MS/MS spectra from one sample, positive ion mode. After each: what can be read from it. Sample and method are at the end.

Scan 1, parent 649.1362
127.037	7	C4H8NaO3+
303.052	10	C15H11O7+
309.036	6
325.037	6
333.054	8
337.104	59	C18H18NaO5+
338.105	6
340.976	6
347.097	33
348.102	12
495.600	7
646.151	8
647.134	7
649.137	100	C27H30NaO17+ precursor
ID: The ion is C27H30NaO17+. Observed at 2.5 min.

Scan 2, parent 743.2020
133.052	12
163.059	15
277.092	8	C11H17O8+
284.901	8
287.055	100	C15H11O6+
288.059	16
295.103	9	C11H19O9+
365.059	6
369.939	8
505.882	7
545.321	7
633.997	8
656.547	7
701.890	6
ID: The ion is C32H39O20+. Likely class: Flavonoids. Observed at 2.6 min.

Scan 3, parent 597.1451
97.029	9	C5H5O2+
158.098	10
204.046	10
249.939	10
266.115	13
303.050	100	C15H11O7+
304.049	34
313.964	13
324.878	11
337.108	12	C20H17O5+
418.045	14
476.129	14
566.218	12
571.147	11
ID: The ion is C26H29O16+. Likely class: Flavonoids. Observed at 2.7 min.

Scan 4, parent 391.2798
145.101	13	C11H13+
159.115	21
161.128	11	C7H17N2O2+
199.144	10	C10H19N2O2+
201.162	11	C15H21+
213.165	18	C16H21+
299.094	10
319.241	12
337.258	16	C17H37O6+
355.221	12
355.259	100	C19H35N2O4+
356.262	21
373.272	81	C19H37N2O5+
374.271	18
ID: C19H39N2O6+ fits the precursor and fragments; [M+H]+ of C19H38N2O6. Structure not assigned. Observed at 4.9 min.

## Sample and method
Organism: Homo sapiens
Instrument: impact
Clinical group: healthy
Extract: ethanol-water (9:1)
Method: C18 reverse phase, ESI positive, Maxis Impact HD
Material: feces
Time: day 6
Dataset: Malawi Legume Study
Accession: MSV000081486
